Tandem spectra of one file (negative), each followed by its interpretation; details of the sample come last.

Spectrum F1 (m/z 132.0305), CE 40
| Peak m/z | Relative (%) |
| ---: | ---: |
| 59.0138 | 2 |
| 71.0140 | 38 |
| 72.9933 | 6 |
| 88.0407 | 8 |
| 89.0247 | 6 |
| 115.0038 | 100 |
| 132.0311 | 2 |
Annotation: The ion is C4H6NO4-. Estimated probability 1.00. RT = 737 s.
Fragment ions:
  71.0140 = C3H3O2-
  72.9933 = C2HO3-
  88.0407 = C3H6NO2-
  89.0247 = C3H5O3-
  115.0038 = C4H3O4-
  132.0311 = precursor

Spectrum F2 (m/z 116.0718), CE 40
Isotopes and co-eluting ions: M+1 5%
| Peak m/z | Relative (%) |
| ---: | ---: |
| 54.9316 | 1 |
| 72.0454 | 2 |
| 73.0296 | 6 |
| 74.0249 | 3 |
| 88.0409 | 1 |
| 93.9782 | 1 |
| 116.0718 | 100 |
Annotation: The ion is C5H10NO2-. Likely class: Carboxylic acids and derivatives. Estimated probability 0.99. RT = 738 s.
Fragment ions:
  72.0454 = C3H6NO-
  73.0296 = C3H5O2-
  74.0249 = C2H4NO2-
  88.0409 = C3H6NO2-
  116.0718 = precursor

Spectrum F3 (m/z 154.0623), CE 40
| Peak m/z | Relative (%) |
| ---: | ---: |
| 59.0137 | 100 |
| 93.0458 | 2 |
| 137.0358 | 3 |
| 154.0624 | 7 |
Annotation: The ion is C6H8N3O2-. Estimated probability 0.99. RT = 744 s.
Fragment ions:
  59.0137 = C2H3O2-
  154.0624 = precursor

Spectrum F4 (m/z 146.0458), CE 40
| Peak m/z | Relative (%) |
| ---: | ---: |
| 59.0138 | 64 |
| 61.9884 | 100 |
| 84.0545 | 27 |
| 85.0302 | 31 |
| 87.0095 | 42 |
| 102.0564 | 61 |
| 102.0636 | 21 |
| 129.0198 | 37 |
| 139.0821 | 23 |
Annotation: The ion is C5H8NO4-. Estimated probability 1.00. RT = 744 s.
Fragment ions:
  59.0138 = C2H3O2-
  85.0302 = C4H5O2-
  87.0095 = C3H3O3-
  102.0564 = C4H8NO2-
  129.0198 = C5H5O4-

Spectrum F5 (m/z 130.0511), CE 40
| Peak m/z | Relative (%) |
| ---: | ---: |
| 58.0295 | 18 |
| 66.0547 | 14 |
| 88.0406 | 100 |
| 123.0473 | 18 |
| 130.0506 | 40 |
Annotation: The ion is C5H8NO3-. Estimated probability 0.97. RT = 749 s.
Fragment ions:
  58.0295 = C2H4NO-
  88.0406 = C3H6NO2-
  130.0506 = precursor

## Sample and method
Species: Mus musculus
Acquired on: Thermo Q Exactive Orbitrap
Study design: Tests whether myeloid arginase-1 activity drives arginine depletion in the pancreatic tumor microenvironment. Orthotopic pancreatic tumors were grown in myeloid Arg1 knockout mice versus floxed controls, or in mice given the arginase inhibitor CB-1158 versus vehicle. Amino acids in tumor interstitial fluid were measured.
Material: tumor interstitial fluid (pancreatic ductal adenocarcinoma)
Time: 2 hours after treatment
Treatment: vehicle (saline, oral gavage)
This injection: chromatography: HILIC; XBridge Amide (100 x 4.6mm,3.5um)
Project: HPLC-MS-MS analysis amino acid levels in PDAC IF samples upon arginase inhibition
